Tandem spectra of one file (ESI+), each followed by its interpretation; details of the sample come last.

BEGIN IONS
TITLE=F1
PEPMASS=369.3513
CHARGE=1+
67.054 21 C5H7+
69.070 20 C5H9+
81.070 39 C6H9+
93.070 18 C7H9+
95.086 41 C7H11+
105.070 23 C8H9+
107.086 21 C8H11+
109.101 36 C8H13+
119.086 18 C9H11+
133.101 16 C10H13+
135.117 25 C10H15+
147.117 45 C11H15+
161.133 28 C12H17+
369.351 100 C27H45+ precursor
END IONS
Ion formula C27H45+; adduct and structure open. Retention time: 344 s.

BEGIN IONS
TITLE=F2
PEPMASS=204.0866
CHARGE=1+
56.050 6 C3H6N+
60.045 28 C2H6NO+
80.049 8 C5H6N+
81.033 6 C5H5O+
84.044 77 C4H6NO+
96.044 29 C5H6NO+
97.028 12 C5H5O2+
98.060 23 C5H8NO+
126.055 86 C6H8NO2+ loss of C2H6O3
138.055 100 C7H8NO2+ loss of CH6O3
144.066 45 C6H10NO3+ loss of C2H4O2
168.065 12 C8H10NO3+ loss of 2 H2O
186.076 15 C8H12NO4+ loss of H2O
204.087 10 C8H14NO5+ precursor
END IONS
[M+H-H2O]+ of N-acetylglucosamine (C8H15NO6); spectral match. C1(O)OC(CO)C(O)C(O)C1N=C(C)O Ambiguous: N-Acetyl-D-Mannosamine (CC(=O)NC(C=O)C(O)C(O)C(O)CO) fits too. Retention time: 342 s.

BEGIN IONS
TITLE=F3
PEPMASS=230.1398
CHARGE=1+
66.034 2 C4H4N+
82.065 4 C5H8N+
86.096 3 C5H12N+
100.076 1
107.060 8 C6H7N2+
124.087 21 C6H10N3+
142.086 1
148.087 12 C8H10N3+ loss of C4H6N2
149.082 4 C7H9N4+ loss of C5H7N
189.113 4 C10H13N4+ loss of C2H3N
230.140 100 C12H16N5+ precursor
END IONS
Ion formula C12H16N5+; adduct and structure open. Retention time: 343 s.

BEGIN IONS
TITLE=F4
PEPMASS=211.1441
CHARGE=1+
67.054 6
70.065 51 C4H8N+
72.081 6
81.070 9
86.096 56 C5H12N+
91.054 5
95.086 6
98.060 32 C5H8NO+
114.091 7 C6H12NO+ loss of C5H7NO
119.957 6
138.128 8 C9H16N+ loss of C2H3NO2
183.149 10 C10H19N2O+ loss of CO
193.973 11
211.144 100 C11H19N2O2+ precursor
END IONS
Level 3: C11H18N2O2 | [M+H]+ | Cyclo(proline-leucine) or isomer | CC(C)CC1NC(=O)C2CCCN2C1=O. Retention time: 344 s.

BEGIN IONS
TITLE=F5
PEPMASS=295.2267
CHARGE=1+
55.055 33 C4H7+
67.054 62 C5H7+
69.070 33 C5H9+
71.086 39 C5H11+
79.054 32 C6H7+
81.070 73 C6H9+
93.070 44 C7H9+
95.086 56 C7H11+
107.086 31 C8H11+
109.101 27 C8H13+
121.101 26 C9H13+
151.112 28 C10H15O+
277.216 100 C18H29O2+ loss of H2O
295.229 35 C18H31O3+ precursor
END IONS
Ion formula C18H31O3+; adduct and structure open. Retention time: 358 s.

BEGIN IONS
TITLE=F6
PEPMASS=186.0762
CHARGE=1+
70.065 19 C4H8N+
84.044 66 C4H6NO+
84.960 23
98.060 26 C5H8NO+ loss of C3H4O3
112.076 19 C6H10NO+ loss of C2H2O3
113.964 22
114.055 19 C5H8NO2+ loss of C3H4O2
126.055 100 C6H8NO2+ loss of C2H4O2
138.055 26 C7H8NO2+ loss of CH4O2
140.071 35 C7H10NO2+ loss of CH2O2
140.107 15
140.144 36
144.066 35 C6H10NO3+ loss of C2H2O
186.076 28 C8H12NO4+ precursor
END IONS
Ion formula C8H12NO4+; adduct and structure open. Retention time: 378 s.
Possible structures (probability): CC(=O)NC1C2OCC(O2)C(O)C1O as [M+H-H2O]+: 8%; N-Acetyl-D-Mannosamine, CC(=O)NC(C=O)C(O)C(O)C(O)CO as [M+H-2H2O]+: 3%; not listed: 89%

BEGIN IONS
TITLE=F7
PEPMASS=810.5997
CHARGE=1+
60.081 7 C3H10N+
71.073 4
86.096 34 C5H12N+
98.984 4 H4O4P+
125.000 22 C2H6O4P+
184.073 100 C5H15NO4P+
END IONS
Level 3: PC 38:4 | C46H84NO8P | [M+H]+. Retention time: 342 s.

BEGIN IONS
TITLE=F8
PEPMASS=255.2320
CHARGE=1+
55.055 70 C4H7+
57.070 100 C4H9+
67.054 54 C5H7+
69.070 99 C5H9+
71.086 50 C5H11+
79.054 37 C6H7+
81.070 89 C6H9+
83.086 76 C6H11+
93.070 54 C7H9+
95.086 66 C7H11+
97.101 40 C7H13+
121.101 39 C9H13+
130.159 41
219.211 40 C16H27+ loss of 2 H2O
END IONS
Ion formula C16H31O2+; adduct and structure open. Retention time: 381 s.

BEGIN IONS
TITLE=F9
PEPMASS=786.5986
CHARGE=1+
60.081 6 C3H10N+
71.073 4
86.096 32 C5H12N+
125.000 22 C2H6O4P+
184.073 100 C5H15NO4P+
END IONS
Lipid: PC 36:2 (C44H84NO8P, [M+H]+). Retention time: 348 s.

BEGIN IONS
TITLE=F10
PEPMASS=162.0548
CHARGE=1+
79.054 1 C6H7+ loss of C3HNO2
84.044 3
89.038 1 C7H5+ loss of C2H3NO2
91.054 1 C7H7+ loss of C2HNO2
105.070 1
106.065 4 C7H8N+ loss of C2O2
107.049 2 C7H7O+ loss of C2HNO
116.049 13 C8H6N+ loss of CH2O2
116.070 2
118.065 1 C8H8N+ loss of CO2
130.050 1
134.060 17 C8H8NO+ loss of CO
144.044 12 C9H6NO+ loss of H2O
162.055 100 C9H8NO2+ precursor
END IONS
Ion C9H8NO2+, likely [M+H]+ of C9H7NO2; structure open. Retention time: 338 s.
Possible structures for C9H7NO2 [M+H]+ (probability): Quinoline-4,8-diol, Oc1ccnc2c(O)cccc12: 6%; quinoline-2,6-diol, Oc1ccc2nc(O)ccc2c1: 5%; 1,5-isoquinolinediol, O=c1[nH]ccc2c(O)cccc12: 4%; 4,6-Dihydroxyquinoline, O=c1cc[nH]c2ccc(O)cc12: 4%; not listed: 81%

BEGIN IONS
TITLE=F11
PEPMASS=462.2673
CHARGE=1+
81.070 16 C6H9+
105.070 18 C8H9+
107.086 18 C8H11+
119.086 15 C9H11+
126.022 98 C2H8NO3S+
157.101 17 C12H13+
159.117 15 C12H15+
208.064 17 C7H14NO4S+
209.133 24 C16H17+
213.164 15 C16H21+
227.144 17
319.242 27 C24H31+
337.253 63 C24H33O+
462.267 100 C26H40NO4S+ precursor
END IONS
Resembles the [M+H-2H2O]+ spectrum of Taurocholic acid (CC(CCC(=O)NCCS(=O)(=O)O)C1CCC2C3C(O)CC4CC(O)CCC4(C)C3CC(O)C12C, m/z 480.2778); the precursor differs by -H2O. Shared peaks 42, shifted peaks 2. That gives C26H40NO4S+. Treat the relationship as a lead only. Retention time: 374 s.

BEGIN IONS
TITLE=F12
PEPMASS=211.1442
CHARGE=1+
67.054 6
70.065 49 C4H8N+
70.958 5
81.070 6
86.096 54 C5H12N+
98.060 28 C5H8NO+
113.964 9
114.091 6 C6H12NO+ loss of C5H7NO
138.128 10 C9H16N+ loss of C2H3NO2
146.974 13
169.990 12
183.149 9 C10H19N2O+ loss of CO
193.973 10
211.144 100 C11H19N2O2+ precursor
END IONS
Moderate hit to Cyclo(proline-leucine), CC(C)CC1NC(=O)C2CCCN2C1=O; C11H18N2O2 as [M+H]+. The formula is firmer than the structure. Retention time: 373 s.

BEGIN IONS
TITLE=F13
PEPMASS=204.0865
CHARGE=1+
60.045 46 C2H6NO+
69.034 35 C4H5O+
84.044 76 C4H6NO+
96.044 23 C5H6NO+
97.028 9 C5H5O2+
98.060 22 C5H8NO+
126.055 79 C6H8NO2+ loss of C2H6O3
138.055 100 C7H8NO2+ loss of CH6O3
143.002 18
144.066 50 C6H10NO3+ loss of C2H4O2
161.012 12
168.066 10 C8H10NO3+ loss of 2 H2O
186.076 13 C8H12NO4+ loss of H2O
204.086 15 C8H14NO5+ precursor
END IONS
N-acetylglucosamine, C8H15NO6, [M+H-H2O]+, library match (level 2). SMILES CC(O)=NC1C(O)OC(CO)C(O)C1O Ambiguous: N-Acetyl-D-Mannosamine (CC(=O)NC(C=O)C(O)C(O)C(O)CO) fits too. Retention time: 357 s.

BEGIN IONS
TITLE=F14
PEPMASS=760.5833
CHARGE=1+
60.081 6 C3H10N+
86.096 31 C5H12N+
125.000 22 C2H6O4P+
184.073 100 C5H15NO4P+
END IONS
Level 3: PC 34:1 | C42H82NO8P | [M+H]+. Retention time: 351 s.

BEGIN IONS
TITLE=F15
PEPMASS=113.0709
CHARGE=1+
54.034 22 C3H4N+ loss of C2H5NO
60.045 7 C2H6NO+ loss of C3H3N
69.034 35 C4H5O+ loss of CH4N2
70.029 23 C3H4NO+ loss of C2H5N
70.065 12 C4H8N+ loss of HNCO
81.045 7 C4H5N2+ loss of CH4O
83.060 100 C4H7N2+ loss of CH2O
95.060 6 C5H7N2+ loss of H2O
96.008 12
96.081 10
113.071 26 C5H9N2O+ precursor
END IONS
Ion C5H9N2O+, likely [M+H]+ of C5H8N2O; structure open. Retention time: 335 s.
Possible structures for C5H8N2O [M+H]+ (probability): 2H-pyrimidin-1-ylmethanol, OCN1C=CC=NC1: 13%; not listed: 87%

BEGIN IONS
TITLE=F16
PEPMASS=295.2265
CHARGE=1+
55.055 45 C4H7+
67.054 81 C5H7+
69.070 28 C5H9+
71.086 46 C5H11+
79.054 34 C6H7+
81.070 73 C6H9+
83.086 28 C6H11+
93.070 48 C7H9+
95.086 51 C7H11+
107.085 24 C8H11+
121.101 29 C9H13+
151.112 31 C10H15O+
277.216 100 C18H29O2+ loss of H2O
295.227 34 C18H31O3+ precursor
END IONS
Ion formula C18H31O3+; adduct and structure open. Retention time: 344 s.

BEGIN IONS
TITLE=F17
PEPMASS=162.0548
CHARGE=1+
56.050 1
79.054 1 C6H7+ loss of C3HNO2
84.044 6
89.039 1 C7H5+ loss of C2H3NO2
91.054 1 C7H7+ loss of C2HNO2
98.060 1
106.065 4 C7H8N+ loss of C2O2
107.049 2 C7H7O+ loss of C2HNO
116.049 12 C8H6N+ loss of CH2O2
116.071 3
130.050 1
134.060 16 C8H8NO+ loss of CO
144.044 10 C9H6NO+ loss of H2O
162.055 100 C9H8NO2+ precursor
END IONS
Ion C9H8NO2+, likely [M+H]+ of C9H7NO2; structure open. Retention time: 350 s.
Possible structures for C9H7NO2 [M+H]+ (probability): 2,8-Quinolinediol, O=c1ccc2cccc(O)c2[nH]1: 7%; Quinoline-4,8-diol, Oc1ccnc2c(O)cccc12: 7%; 3-hydroxy-1H-quinolin-2-one, O=c1[nH]c2ccccc2cc1O: 4%; 4,6-Dihydroxyquinoline, O=c1cc[nH]c2ccc(O)cc12: 4%; 1,5-isoquinolinediol, O=c1[nH]ccc2c(O)cccc12: 3%; not listed: 75%

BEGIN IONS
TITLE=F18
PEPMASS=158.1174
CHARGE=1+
56.050 35 C3H6N+
69.070 17 C5H9+ loss of C3H7NO2
70.065 12 C4H8N+ loss of C4H8O2
86.096 38 C5H12N+ loss of C3H4O2
102.055 23 C4H8NO2+ loss of C4H8
112.076 9 C6H10NO+ loss of C2H6O
112.112 100 C7H14N+ loss of CH2O2
130.123 7 C7H16NO+ loss of CO
158.117 23 C8H16NO2+ precursor
END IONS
Ion C8H16NO2+, likely [M+H]+ of C8H15NO2; structure open. Retention time: 340 s.
Possible structures for C8H15NO2 [M+H]+ (probability): 2-(ethenylamino)-4-methylpentanoic acid, C=CNC(CC(C)C)C(=O)O: 13%; 2-methyl-4-(2-methylpropyl)-1,3-oxazolidin-5-one, CC(C)CC1NC(C)OC1=O: 4%; not listed: 83%

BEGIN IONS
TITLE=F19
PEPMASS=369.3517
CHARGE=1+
67.054 26 C5H7+
69.070 19 C5H9+
81.070 42 C6H9+
83.086 20 C6H11+
93.070 20 C7H9+
95.086 48 C7H11+
105.070 25 C8H9+
107.086 19 C8H11+
109.101 33 C8H13+
119.086 23 C9H11+
135.117 26 C10H15+
147.117 46 C11H15+
161.133 35 C12H17+
369.351 100 C27H45+ precursor
END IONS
Ion formula C27H45+; adduct and structure open. Retention time: 377 s.

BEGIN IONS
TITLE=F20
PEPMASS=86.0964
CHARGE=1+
53.003 2
56.050 3 C3H6N+ loss of C2H6
57.058 2
58.065 9 C3H8N+ loss of C2H4
59.069 1
68.050 3
69.034 6
69.070 14 C5H9+ loss of NH3
71.073 10
86.096 100 C5H12N+ precursor
END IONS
Ion formula C5H12N+; adduct and structure open. Possibly formed in the source. Retention time: 337 s.

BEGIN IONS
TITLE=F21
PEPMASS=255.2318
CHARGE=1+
55.055 100 C4H7+
57.070 90 C4H9+
67.054 60 C5H7+
69.070 88 C5H9+
71.086 51 C5H11+
79.054 44 C6H7+
81.070 84 C6H9+
83.086 72 C6H11+
93.070 71 C7H9+
95.086 80 C7H11+
97.101 42 C7H13+
107.085 46 C8H11+
121.101 43 C9H13+
130.159 78
END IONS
C16H30O2, seen as [M+H]+: FA 16:1. Retention time: 345 s.

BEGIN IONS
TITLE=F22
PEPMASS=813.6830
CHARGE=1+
60.081 7 C3H10N+
86.096 31 C5H12N+
98.984 4 H4O4P+
125.000 23 C2H6O4P+
184.073 100 C5H15NO4P+
END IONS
[M+H]+ of SM 42:2;O2, C47H93N2O6P (rule-based lipid annotation). Retention time: 342 s.

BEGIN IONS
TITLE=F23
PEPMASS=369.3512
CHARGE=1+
67.054 27 C5H7+
69.070 21 C5H9+
81.070 42 C6H9+
83.086 23 C6H11+
93.070 19 C7H9+
95.086 49 C7H11+
105.070 26 C8H9+
107.086 18 C8H11+
109.101 36 C8H13+
133.101 18 C10H13+
135.117 30 C10H15+
147.117 47 C11H15+
161.133 37 C12H17+
369.351 100 C27H45+ precursor
END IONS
Ion formula C27H45+; adduct and structure open. Retention time: 366 s.

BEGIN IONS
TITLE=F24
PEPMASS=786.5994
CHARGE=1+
60.081 7 C3H10N+
71.073 4
86.096 33 C5H12N+
98.984 4 H4O4P+
125.000 22 C2H6O4P+
184.073 100 C5H15NO4P+
END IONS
phosphatidylcholine; PC 36:2; C44H84NO8P; [M+H]+. Retention time: 338 s.

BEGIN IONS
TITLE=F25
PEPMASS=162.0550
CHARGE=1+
56.050 2
79.949 4
84.044 6
97.959 1
106.065 3 C7H8N+ loss of C2O2
107.049 1 C7H7O+ loss of C2HNO
113.964 2
115.970 4
116.050 12 C8H6N+ loss of CH2O2
116.071 4
134.060 17 C8H8NO+ loss of CO
138.986 10
144.045 12 C9H6NO+ loss of H2O
162.055 100 C9H8NO2+ precursor
END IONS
Ion formula C9H8NO2+; adduct and structure open. Retention time: 372 s.
Possible structures for C9H7NO2 [M+H]+ (probability): 7-Methylisatin, Cc1cccc2c1NC(=O)C2=O: 6%; Quinoline-4,8-diol, Oc1ccnc2c(O)cccc12: 6%; 3-hydroxy-1H-quinolin-2-one, O=c1[nH]c2ccccc2cc1O: 3%; quinoline-2,6-diol, Oc1ccc2nc(O)ccc2c1: 3%; not listed: 82%

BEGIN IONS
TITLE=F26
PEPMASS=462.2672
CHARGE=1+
81.070 16 C6H9+
105.070 19 C8H9+
119.085 16 C9H11+
126.022 98 C2H8NO3S+
145.101 16 C11H13+
157.101 17 C12H13+
159.117 19 C12H15+
199.148 17 C15H19+
208.064 19 C7H14NO4S+
209.132 24 C16H17+
227.143 17
319.242 27 C24H31+
337.252 64 C24H33O+
462.267 100 C26H40NO4S+ precursor
END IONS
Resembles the [M+H-2H2O]+ spectrum of Taurocholic acid (CC(CCC(=O)NCCS(=O)(=O)O)C1CCC2C3C(O)CC4CC(O)CCC4(C)C3CC(O)C12C, m/z 480.2778); the precursor differs by -H2O. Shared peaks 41, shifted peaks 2. That gives C26H40NO4S+. The formula is firmer than the structure. Retention time: 351 s.

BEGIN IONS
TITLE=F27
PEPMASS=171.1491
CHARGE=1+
55.055 25 C4H7+
69.070 4 C5H9+
72.044 94 C3H6NO+ loss of C6H13N
72.081 7 C4H10N+ loss of C5H9NO
83.086 26 C6H11+ loss of C3H8N2O
84.044 64 C4H6NO+ loss of C5H13N
86.096 6 C5H12N+ loss of C4H7NO
89.071 81 C3H9N2O+ loss of C6H10
107.086 4 C8H11+ loss of CH8N2O
130.050 45
171.149 100 C9H19N2O+ precursor
END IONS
Ion C9H19N2O+, likely [M+H]+ of C9H18N2O; structure open. Retention time: 341 s.
Possible structures for C9H18N2O [M+H]+ (probability): 3-Cyclohexyl-1,1-dimethylurea, CN(C)C(=O)NC1CCCCC1: 14%; not listed: 86%

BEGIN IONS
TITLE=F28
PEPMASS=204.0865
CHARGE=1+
60.045 43 C2H6NO+
69.034 27 C4H5O+
84.044 78 C4H6NO+
96.044 29 C5H6NO+
98.060 20 C5H8NO+
126.055 88 C6H8NO2+ loss of C2H6O3
138.055 100 C7H8NO2+ loss of CH6O3
139.982 19
143.002 12
144.066 47 C6H10NO3+ loss of C2H4O2
161.012 13
168.066 12 C8H10NO3+ loss of 2 H2O
186.077 17 C8H12NO4+ loss of H2O
204.086 15 C8H14NO5+ precursor
END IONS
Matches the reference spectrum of N-acetylglucosamine. Formula C8H15NO6, ion [M+H-H2O]+, structure CC(O)=NC1C(O)OC(CO)C(O)C1O. The spectrum does not separate it from N-Acetyl-D-Mannosamine (CC(=O)NC(C=O)C(O)C(O)C(O)CO). Retention time: 367 s.

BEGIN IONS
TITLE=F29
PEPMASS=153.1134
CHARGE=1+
68.050 10 C4H6N+ loss of C3H7N3
69.045 9 C3H5N2+ loss of C4H8N2
70.065 31 C4H8N+ loss of C3H5N3
71.060 9 C3H7N2+ loss of C4H6N2
83.049 17
85.076 20 C4H9N2+ loss of C3H4N2
89.002 9
95.060 25 C5H7N2+ loss of C2H6N2
110.071 31 C5H8N3+ loss of C2H5N
111.080 15
111.092 30 C6H11N2+ loss of CH2N2
112.087 100 C5H10N3+ loss of C2H3N
136.087 26 C7H10N3+ loss of NH3
153.113 98 C7H13N4+ precursor
END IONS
Ion formula C7H13N4+; adduct and structure open. Retention time: 336 s.

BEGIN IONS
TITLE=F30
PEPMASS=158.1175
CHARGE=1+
56.050 34 C3H6N+
69.070 20 C5H9+ loss of C3H7NO2
70.065 18 C4H8N+ loss of C4H8O2
74.938 6
84.081 6 C5H10N+ loss of C3H6O2
86.096 39 C5H12N+ loss of C3H4O2
98.060 8 C5H8NO+ loss of C3H8O
102.055 20 C4H8NO2+ loss of C4H8
112.076 22 C6H10NO+ loss of C2H6O
112.112 100 C7H14N+ loss of CH2O2
115.964 7
130.123 7 C7H16NO+ loss of CO
140.071 5
158.117 29 C8H16NO2+ precursor
END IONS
Ion C8H16NO2+, likely [M+H]+ of C8H15NO2; structure open. Retention time: 357 s.
Possible structures for C8H15NO2 [M+H]+ (probability): 2-(ethenylamino)-4-methylpentanoic acid, C=CNC(CC(C)C)C(=O)O: 13%; 2-methyl-4-(2-methylpropyl)-1,3-oxazolidin-5-one, CC(C)CC1NC(C)OC1=O: 4%; not listed: 83%

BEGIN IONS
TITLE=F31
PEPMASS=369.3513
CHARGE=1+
67.054 27 C5H7+
69.070 23 C5H9+
81.070 52 C6H9+
83.086 27 C6H11+
93.070 22 C7H9+
95.085 53 C7H11+
105.070 29 C8H9+
107.085 21 C8H11+
109.101 44 C8H13+
133.101 20 C10H13+
135.117 34 C10H15+
147.117 55 C11H15+
161.132 36 C12H17+
369.351 100 C27H45+ precursor
END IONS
Ion formula C27H45+; adduct and structure open. Retention time: 355 s.

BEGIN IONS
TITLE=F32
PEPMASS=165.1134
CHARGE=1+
56.050 12 C3H6N+
59.061 15 C2H7N2+
66.034 17 C4H4N+ loss of C4H9N3
81.045 10 C4H5N2+ loss of C4H8N2
83.060 63 C4H7N2+ loss of C4H6N2
95.060 7 C5H7N2+ loss of C3H6N2
97.076 9 C5H9N2+ loss of C3H4N2
107.060 98 C6H7N2+ loss of C2H6N2
122.071 25 C6H8N3+ loss of C2H5N
123.092 13 C7H11N2+ loss of CH2N2
124.087 70 C6H10N3+ loss of C2H3N
125.095 8
148.087 91 C8H10N3+ loss of NH3
165.114 100 C8H13N4+ precursor
END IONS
Ion formula C8H13N4+; adduct and structure open. Retention time: 336 s.

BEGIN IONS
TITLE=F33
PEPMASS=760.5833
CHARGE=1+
60.081 6 C3H10N+
71.073 4
86.096 34 C5H12N+
98.984 4 H4O4P+
125.000 24 C2H6O4P+
184.073 100 C5H15NO4P+
END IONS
Fragments are those of a phosphatidylcholine. Mass fits PC 34:1, C42H82NO8P, as [M+H]+. Retention time: 340 s.

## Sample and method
Organism or sample type: Mus musculus
Instrument: Q Exactive
Sample metadata: treatment: uninfected control; material: colon contents; method: reverse phase C8, positive ESI, Q Exactive Plus, ddMS2; time: 12 days post infection
Study: Mice GIMap Large-Intestine Positive
Accession: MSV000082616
